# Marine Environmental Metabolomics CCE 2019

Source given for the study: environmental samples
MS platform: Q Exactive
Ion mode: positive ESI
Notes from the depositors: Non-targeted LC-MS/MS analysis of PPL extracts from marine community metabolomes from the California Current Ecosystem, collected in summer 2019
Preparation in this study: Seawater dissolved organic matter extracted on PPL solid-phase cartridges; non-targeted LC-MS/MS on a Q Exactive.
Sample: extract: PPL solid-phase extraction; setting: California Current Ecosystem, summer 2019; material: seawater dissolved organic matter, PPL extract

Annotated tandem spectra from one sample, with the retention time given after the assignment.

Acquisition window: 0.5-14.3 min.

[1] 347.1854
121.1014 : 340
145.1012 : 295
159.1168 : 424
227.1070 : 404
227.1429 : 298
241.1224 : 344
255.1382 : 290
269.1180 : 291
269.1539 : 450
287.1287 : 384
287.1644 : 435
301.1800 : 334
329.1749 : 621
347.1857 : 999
Composition C20H27O5+; not identified further. Retention 8.6 min.
Peaks: 347.1857: precursor; 329.1749: C20H25O4+ (loss of H2O); 301.1800: C19H25O3+ (loss of CH2O2); 287.1644: C18H23O3+ (loss of C2H4O2); 287.1287: C17H19O4+ (loss of C3H8O); 269.1539: C18H21O2+ (loss of C2H6O3); 269.1180: C17H17O3+ (loss of C3H10O2); 255.1382: C17H19O2+ (loss of C3H8O3); 241.1224: C16H17O2+; 227.1429: C16H19O+; 227.1070: C15H15O2+; 159.1168: C12H15+; 145.1012: C11H13+; 121.1014: C9H13+

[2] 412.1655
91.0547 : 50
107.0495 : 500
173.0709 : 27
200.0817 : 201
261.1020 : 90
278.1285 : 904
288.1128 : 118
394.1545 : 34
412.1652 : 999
Putatively Coelenteramide (C25H21N3O3, [M+H]+): c1cc(-c2cnc(NC(=O)Cc3ccc(O)cc3)c(Cc3ccccc3)n2)ccc1O No standard was run, so an isomer is possible. Compound class: Benzenoids / Benzene and substituted derivatives. Retention 7.9 min.
Peaks: 412.1652: precursor; 200.0817: C11H10N3O+; 107.0495: C7H7O+ hydroxybenzyl; 91.0547: C7H7+ benzyl/tropylium

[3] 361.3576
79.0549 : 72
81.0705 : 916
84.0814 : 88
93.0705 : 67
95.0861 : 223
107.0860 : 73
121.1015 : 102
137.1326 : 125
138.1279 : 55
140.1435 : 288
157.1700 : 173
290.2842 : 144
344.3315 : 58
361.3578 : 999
Likely formula C24H44N2 ([M+H]+, ion C24H45N2+). Retention 8.0 min.
Structure candidates for C24H44N2 [M+H]+, most likely first: CC(C)=CCCC(C)=CCCC(C)=CCN(CC=C(C)C)CCCCN (in silico) (0.21); something else (0.79)
Peaks: 361.3578: precursor; 344.3315: C24H42N+ (loss of NH3); 290.2842: C20H36N+ (loss of C4H9N); 157.1700: C9H21N2+; 140.1435: C9H18N+; 138.1279: C9H16N+; 137.1326: C10H17+; 121.1015: C9H13+; 107.0860: C8H11+; 95.0861: C7H11+; 93.0705: C7H9+; 84.0814: C5H10N+; 81.0705: C6H9+; 79.0549: C6H7+

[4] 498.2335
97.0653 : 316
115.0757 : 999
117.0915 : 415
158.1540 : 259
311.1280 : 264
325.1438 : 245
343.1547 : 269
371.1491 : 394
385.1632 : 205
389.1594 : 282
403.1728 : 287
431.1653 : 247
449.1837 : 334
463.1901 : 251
Composition C24H36NO10+; not identified further. Retention 8.1 min.
Peaks: 389.1594: C21H25O7+; 371.1491: C21H23O6+; 158.1540: C9H20NO+; 117.0915: C6H13O2+; 115.0757: C6H11O2+; 97.0653: C6H9O+

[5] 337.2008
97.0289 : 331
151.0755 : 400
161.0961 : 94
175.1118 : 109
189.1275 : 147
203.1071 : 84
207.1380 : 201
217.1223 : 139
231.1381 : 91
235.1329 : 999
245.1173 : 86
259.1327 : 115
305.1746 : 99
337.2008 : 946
Composition C19H29O5+; not identified further. Retention 7.8 min.
Peaks: 337.2008: precursor; 235.1329: C14H19O3+; 231.1381: C15H19O2+; 217.1223: C14H17O2+; 207.1380: C13H19O2+; 203.1071: C13H15O2+; 189.1275: C13H17O+; 175.1118: C12H15O+; 161.0961: C11H13O+; 151.0755: C9H11O2+; 97.0289: C5H5O2+

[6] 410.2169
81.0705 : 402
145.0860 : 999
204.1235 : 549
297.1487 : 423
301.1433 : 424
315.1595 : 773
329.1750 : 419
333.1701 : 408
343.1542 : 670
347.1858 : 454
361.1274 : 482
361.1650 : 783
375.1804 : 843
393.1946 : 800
Composition C21H32NO7+; not identified further. Retention 8.1 min.
Peaks: 375.1804: C21H27O6+ (loss of H2O + NH3); 361.1650: C20H25O6+ (loss of CH7NO); 347.1858: C20H27O5+ (loss of CH5NO2); 343.1542: C20H23O5+ (loss of CH9NO2); 333.1701: C19H25O5+ (loss of C2H7NO2); 329.1750: C20H25O4+ (loss of CH7NO3); 315.1595: C19H23O4+ (loss of C2H9NO3); 297.1487: C19H21O3+; 204.1235: C9H18NO4+; 145.0860: C7H13O3+; 81.0705: C6H9+

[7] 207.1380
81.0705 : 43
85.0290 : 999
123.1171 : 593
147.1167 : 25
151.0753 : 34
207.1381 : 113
Composition C13H19O2+; not identified further. Retention 8.6 min.
Peaks: 207.1381: precursor; 123.1171: C9H15+ (loss of C4H4O2); 85.0290: C4H5O2+; 81.0705: C6H9+

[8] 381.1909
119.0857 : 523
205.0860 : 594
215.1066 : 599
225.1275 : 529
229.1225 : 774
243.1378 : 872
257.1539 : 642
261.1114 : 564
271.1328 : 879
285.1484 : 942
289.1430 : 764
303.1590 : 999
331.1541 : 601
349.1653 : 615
Likely formula C20H28O7 ([M+H]+, ion C20H29O7+). Retention 8.3 min.
Peaks: 349.1653: C19H25O6+ (loss of CH4O); 331.1541: C19H23O5+ (loss of CH6O2); 303.1590: C18H23O4+ (loss of C2H6O3); 285.1484: C18H21O3+ (loss of C2H8O4); 271.1328: C17H19O3+; 257.1539: C17H21O2+; 243.1378: C16H19O2+; 229.1225: C15H17O2+; 215.1066: C14H15O2+; 205.0860: C12H13O3+; 119.0857: C9H11+

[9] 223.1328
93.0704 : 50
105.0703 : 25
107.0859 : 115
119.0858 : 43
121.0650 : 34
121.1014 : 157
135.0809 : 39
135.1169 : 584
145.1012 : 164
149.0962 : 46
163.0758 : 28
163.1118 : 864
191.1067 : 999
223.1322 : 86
Composition C13H19O3+; not identified further. Retention 8.4 min.
Peaks: 223.1322: precursor; 191.1067: C12H15O2+ (loss of CH4O); 163.1118: C11H15O+ (loss of C2H4O2); 149.0962: C10H13O+ (loss of C3H6O2); 145.1012: C11H13+ (loss of C2H6O3); 135.1169: C10H15+ (loss of C3H4O3); 121.1014: C9H13+; 119.0858: C9H11+; 107.0859: C8H11+; 93.0704: C7H9+

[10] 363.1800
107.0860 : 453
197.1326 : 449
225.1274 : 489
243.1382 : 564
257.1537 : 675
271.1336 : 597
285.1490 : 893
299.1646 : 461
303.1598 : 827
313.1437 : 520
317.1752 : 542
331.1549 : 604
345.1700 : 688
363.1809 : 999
Composition C20H27O6+; not identified further. Retention 8.4 min.
Peaks: 363.1809: precursor; 345.1700: C20H25O5+ (loss of H2O); 331.1549: C19H23O5+ (loss of CH4O); 317.1752: C19H25O4+ (loss of CH2O2); 313.1437: C19H21O4+ (loss of CH6O2); 303.1598: C18H23O4+ (loss of C2H4O2); 299.1646: C19H23O3+ (loss of CH2O2 + H2O); 285.1490: C18H21O3+ (loss of C2H6O3); 271.1336: C17H19O3+ (loss of C3H8O3); 257.1537: C17H21O2+; 243.1382: C16H19O2+; 225.1274: C16H17O+; 197.1326: C15H17+; 107.0860: C8H11+

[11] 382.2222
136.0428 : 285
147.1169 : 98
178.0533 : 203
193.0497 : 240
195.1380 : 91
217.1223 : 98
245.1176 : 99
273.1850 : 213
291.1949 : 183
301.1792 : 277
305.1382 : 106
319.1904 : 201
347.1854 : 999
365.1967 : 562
Likely formula C20H28O6 ([M+NH4]+, ion C20H32NO6+). Retention 8.0 min.
Peaks: 365.1967: C20H29O6+ (loss of NH3); 347.1854: C20H27O5+ (loss of H2O + NH3); 319.1904: C19H27O4+ (loss of CH5NO2); 273.1850: C18H25O2+; 217.1223: C14H17O2+; 195.1380: C12H19O2+; 193.0497: C10H9O4+; 147.1169: C11H15+

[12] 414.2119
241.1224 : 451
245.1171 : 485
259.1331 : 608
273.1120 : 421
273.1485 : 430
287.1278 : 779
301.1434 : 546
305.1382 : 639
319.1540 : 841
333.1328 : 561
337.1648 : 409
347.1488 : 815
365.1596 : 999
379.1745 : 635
Composition C20H32NO8+; not identified further. Retention 8.0 min.
Peaks: 365.1596: C19H25O7+ (loss of CH7NO); 347.1488: C19H23O6+ (loss of CH9NO2); 337.1648: C18H25O6+ (loss of C2H7NO2); 319.1540: C18H23O5+ (loss of C2H9NO3); 301.1434: C18H21O4+; 287.1278: C17H19O4+; 273.1485: C17H21O3+

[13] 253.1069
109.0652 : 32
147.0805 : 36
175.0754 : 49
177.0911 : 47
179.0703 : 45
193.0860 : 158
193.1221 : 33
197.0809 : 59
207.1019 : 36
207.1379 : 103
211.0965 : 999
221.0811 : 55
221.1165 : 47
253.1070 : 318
Composition C13H17O5+; not identified further. Retention 7.9 min.
Peaks: 253.1070: precursor; 221.0811: C12H13O4+ (loss of CH4O); 211.0965: C11H15O4+ (loss of C2H2O); 197.0809: C10H13O4+ (loss of C3H4O); 193.0860: C11H13O3+ (loss of C2H4O2); 179.0703: C10H11O3+ (loss of C3H6O2); 177.0911: C11H13O2+ (loss of C2H4O3); 175.0754: C11H11O2+ (loss of C2H6O3)

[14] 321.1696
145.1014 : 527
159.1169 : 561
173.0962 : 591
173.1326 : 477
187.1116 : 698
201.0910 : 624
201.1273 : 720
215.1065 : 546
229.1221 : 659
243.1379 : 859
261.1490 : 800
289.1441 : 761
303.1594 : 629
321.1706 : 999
Composition C18H25O5+; not identified further. Retention 8.7 min.
Peaks: 321.1706: precursor; 303.1594: C18H23O4+ (loss of H2O); 289.1441: C17H21O4+ (loss of CH4O); 261.1490: C16H21O3+ (loss of C2H4O2); 243.1379: C16H19O2+ (loss of C2H6O3); 229.1221: C15H17O2+ (loss of C3H8O3); 215.1065: C14H15O2+; 201.1273: C14H17O+; 201.0910: C13H13O2+; 187.1116: C13H15O+; 173.1326: C13H17+; 173.0962: C12H13O+; 159.1169: C12H15+; 145.1014: C11H13+

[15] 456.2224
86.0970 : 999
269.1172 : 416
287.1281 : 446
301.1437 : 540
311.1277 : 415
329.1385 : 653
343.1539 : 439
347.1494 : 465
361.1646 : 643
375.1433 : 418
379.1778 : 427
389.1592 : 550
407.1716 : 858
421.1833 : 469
Composition C22H34NO9+; not identified further. Retention 8.1 min.
Peaks: 407.1716: C21H27O8+ (loss of CH7NO); 361.1646: C20H25O6+ (loss of C2H9NO3); 347.1494: C19H23O6+; 343.1539: C20H23O5+; 329.1385: C19H21O5+; 311.1277: C19H19O4+

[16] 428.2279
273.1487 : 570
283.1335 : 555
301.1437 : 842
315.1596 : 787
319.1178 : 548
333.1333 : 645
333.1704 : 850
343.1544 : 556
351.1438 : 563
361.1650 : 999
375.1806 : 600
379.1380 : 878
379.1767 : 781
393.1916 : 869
Likely formula C21H30O8 ([M+NH4]+, ion C21H34NO8+). Retention 7.8 min.
Peaks: 393.1916: C21H29O7+ (loss of H2O + NH3); 379.1767: C20H27O7+ (loss of CH7NO); 375.1806: C21H27O6+ (loss of 2 H2O + NH3); 361.1650: C20H25O6+ (loss of CH9NO2); 351.1438: C18H23O7+ (loss of C3H11NO); 343.1544: C20H23O5+ (loss of CH11NO3); 333.1704: C19H25O5+ (loss of C2H9NO3); 333.1333: C18H21O6+ (loss of C3H13NO2); 315.1596: C19H23O4+; 301.1437: C18H21O4+; 283.1335: C18H19O3+

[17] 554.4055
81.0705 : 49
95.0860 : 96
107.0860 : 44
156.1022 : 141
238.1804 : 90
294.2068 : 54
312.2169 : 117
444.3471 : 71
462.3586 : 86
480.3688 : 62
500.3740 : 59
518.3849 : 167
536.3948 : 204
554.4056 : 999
Likely formula C31H55NO7 ([M+H]+, ion C31H56NO7+). Retention 8.4 min.
Peaks: 554.4056: precursor; 536.3948: C31H54NO6+ (loss of H2O); 518.3849: C31H52NO5+ (loss of 2 H2O); 500.3740: C31H50NO4+ (loss of 3 H2O); 480.3688: C28H50NO5+ (loss of C3H6O2); 462.3586: C28H48NO4+ (loss of C3H8O3); 444.3471: C28H46NO3+; 312.2169: C17H30NO4+; 294.2068: C17H28NO3+; 238.1804: C14H24NO2+; 156.1022: C8H14NO2+; 107.0860: C8H11+; 95.0860: C7H11+; 81.0705: C6H9+

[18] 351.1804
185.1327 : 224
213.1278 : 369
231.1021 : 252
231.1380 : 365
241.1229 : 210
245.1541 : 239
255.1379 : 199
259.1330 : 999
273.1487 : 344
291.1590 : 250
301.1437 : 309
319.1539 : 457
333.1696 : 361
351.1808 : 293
Composition C19H27O6+; not identified further. Retention 8.5 min.
Peaks: 351.1808: precursor; 333.1696: C19H25O5+ (loss of H2O); 319.1539: C18H23O5+ (loss of CH4O); 301.1437: C18H21O4+ (loss of CH6O2); 291.1590: C17H23O4+ (loss of C2H4O2); 273.1487: C17H21O3+ (loss of C2H6O3); 259.1330: C16H19O3+ (loss of C3H8O3); 255.1379: C17H19O2+ (loss of C2H8O4); 245.1541: C16H21O2+; 241.1229: C16H17O2+; 231.1380: C15H19O2+; 231.1021: C14H15O3+; 213.1278: C15H17O+; 185.1327: C14H17+

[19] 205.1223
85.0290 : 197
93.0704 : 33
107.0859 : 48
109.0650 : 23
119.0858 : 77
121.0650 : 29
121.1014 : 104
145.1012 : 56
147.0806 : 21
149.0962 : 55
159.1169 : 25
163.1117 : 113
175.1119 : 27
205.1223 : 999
Composition C13H17O2+; not identified further. Retention 7.9 min.
Peaks: 205.1223: precursor; 175.1119: C12H15O+ (loss of CH2O); 163.1117: C11H15O+ (loss of C2H2O); 159.1169: C12H15+ (loss of CH2O2); 149.0962: C10H13O+ (loss of C3H4O); 147.0806: C10H11O+ (loss of C3H6O); 145.1012: C11H13+ (loss of C2H4O2); 121.1014: C9H13+ (loss of C4H4O2); 121.0650: C8H9O+ (loss of C5H8O); 119.0858: C9H11+ (loss of C4H6O2); 109.0650: C7H9O+ (loss of C6H8O); 107.0859: C8H11+ (loss of C5H6O2); 93.0704: C7H9+; 85.0290: C4H5O2+

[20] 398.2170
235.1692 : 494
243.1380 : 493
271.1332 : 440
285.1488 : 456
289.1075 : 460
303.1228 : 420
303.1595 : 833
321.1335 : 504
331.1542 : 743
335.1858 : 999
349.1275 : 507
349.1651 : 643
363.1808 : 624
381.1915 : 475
Likely formula C20H28O7 ([M+NH4]+, ion C20H32NO7+). Retention 8.0 min.
Peaks: 381.1915: C20H29O7+ (loss of NH3); 363.1808: C20H27O6+ (loss of H2O + NH3); 349.1651: C19H25O6+ (loss of CH7NO); 335.1858: C19H27O5+ (loss of CH5NO2); 331.1542: C19H23O5+ (loss of CH9NO2); 321.1335: C17H21O6+ (loss of C3H11NO); 303.1595: C18H23O4+ (loss of C2H9NO3); 303.1228: C17H19O5+ (loss of C3H13NO2); 285.1488: C18H21O3+; 271.1332: C17H19O3+; 235.1692: C15H23O2+

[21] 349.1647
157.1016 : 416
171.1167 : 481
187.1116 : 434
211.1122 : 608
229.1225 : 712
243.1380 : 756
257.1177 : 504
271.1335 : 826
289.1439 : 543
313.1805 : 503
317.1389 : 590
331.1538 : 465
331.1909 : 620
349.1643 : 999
Composition C19H25O6+; not identified further. Retention 8.3 min.
Peaks: 349.1643: precursor; 317.1389: C18H21O5+ (loss of CH4O); 289.1439: C17H21O4+ (loss of C2H4O2); 271.1335: C17H19O3+ (loss of C2H6O3); 257.1177: C16H17O3+ (loss of C3H8O3); 243.1380: C16H19O2+; 229.1225: C15H17O2+; 211.1122: C15H15O+; 187.1116: C13H15O+; 171.1167: C13H15+; 157.1016: C12H13+

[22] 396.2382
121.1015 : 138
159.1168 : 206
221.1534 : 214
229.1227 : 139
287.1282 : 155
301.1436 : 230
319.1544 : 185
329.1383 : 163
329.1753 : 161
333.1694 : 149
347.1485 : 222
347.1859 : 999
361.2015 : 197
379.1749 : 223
Likely formula C21H30O6 ([M+NH4]+, ion C21H34NO6+). Retention 8.6 min.
Peaks: 361.2015: C21H29O5+ (loss of H2O + NH3); 347.1859: C20H27O5+ (loss of CH7NO); 329.1753: C20H25O4+ (loss of CH9NO2); 319.1544: C18H23O5+ (loss of C3H11NO); 301.1436: C18H21O4+ (loss of C3H13NO2); 221.1534: C14H21O2+; 159.1168: C12H15+; 121.1015: C9H13+

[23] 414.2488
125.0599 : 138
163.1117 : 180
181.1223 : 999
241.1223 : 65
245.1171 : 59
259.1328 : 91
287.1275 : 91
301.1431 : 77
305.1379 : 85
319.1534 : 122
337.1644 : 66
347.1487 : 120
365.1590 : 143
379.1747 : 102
Likely formula C21H32O7 ([M+NH4]+, ion C21H36NO7+). Retention 7.8 min.
Peaks: 181.1223: C11H17O2+; 163.1117: C11H15O+; 125.0599: C7H9O2+

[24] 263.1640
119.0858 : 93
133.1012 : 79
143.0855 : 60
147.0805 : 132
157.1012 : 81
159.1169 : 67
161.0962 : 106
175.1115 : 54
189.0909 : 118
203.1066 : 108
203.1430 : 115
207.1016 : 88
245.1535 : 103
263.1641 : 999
Composition C16H23O3+; not identified further. Retention 8.0 min.
Peaks: 263.1641: precursor; 245.1535: C16H21O2+ (loss of H2O); 207.1016: C12H15O3+ (loss of C4H8); 203.1430: C14H19O+ (loss of C2H4O2); 203.1066: C13H15O2+ (loss of C3H8O); 189.0909: C12H13O2+ (loss of C4H10O); 175.1115: C12H15O+ (loss of C4H8O2); 161.0962: C11H13O+; 159.1169: C12H15+; 157.1012: C12H13+; 147.0805: C10H11O+; 143.0855: C11H11+; 133.1012: C10H13+; 119.0858: C9H11+

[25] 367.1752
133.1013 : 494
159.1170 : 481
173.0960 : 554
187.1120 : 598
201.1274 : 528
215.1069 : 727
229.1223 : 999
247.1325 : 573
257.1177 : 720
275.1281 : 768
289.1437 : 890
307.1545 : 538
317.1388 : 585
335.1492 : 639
Composition C19H27O7+; not identified further. Retention 8.4 min.
Peaks: 335.1492: C18H23O6+ (loss of CH4O); 317.1388: C18H21O5+ (loss of CH6O2); 307.1545: C17H23O5+ (loss of C2H4O2); 289.1437: C17H21O4+ (loss of C2H6O3); 275.1281: C16H19O4+ (loss of C3H8O3); 257.1177: C16H17O3+; 229.1223: C15H17O2+; 215.1069: C14H15O2+; 201.1274: C14H17O+; 187.1120: C13H15O+; 173.0960: C12H13O+; 159.1170: C12H15+; 133.1013: C10H13+

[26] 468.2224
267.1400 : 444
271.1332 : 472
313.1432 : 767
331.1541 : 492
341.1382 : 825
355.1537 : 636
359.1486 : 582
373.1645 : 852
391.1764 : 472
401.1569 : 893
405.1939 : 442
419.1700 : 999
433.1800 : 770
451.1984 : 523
Likely formula C23H30O9 ([M+NH4]+, ion C23H34NO9+). Retention 7.9 min.
Peaks: 451.1984: C23H31O9+ (loss of NH3); 419.1700: C22H27O8+ (loss of CH7NO); 391.1764: C21H27O7+ (loss of C2H7NO2); 373.1645: C21H25O6+ (loss of C2H9NO3); 331.1541: C19H23O5+; 271.1332: C17H19O3+

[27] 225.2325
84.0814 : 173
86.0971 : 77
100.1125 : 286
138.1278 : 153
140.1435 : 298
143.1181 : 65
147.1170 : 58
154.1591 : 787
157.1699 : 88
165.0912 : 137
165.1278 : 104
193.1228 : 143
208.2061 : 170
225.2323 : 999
Likely formula C14H28N2 ([M+H]+, ion C14H29N2+). Retention 8.5 min.
Peaks: 225.2323: precursor; 208.2061: C14H26N+ (loss of NH3); 157.1699: C9H21N2+ (loss of C5H8); 154.1591: C10H20N+ (loss of C4H9N); 140.1435: C9H18N+ (loss of C5H11N); 138.1278: C9H16N+ (loss of C5H13N); 100.1125: C6H14N+; 86.0971: C5H12N+; 84.0814: C5H10N+
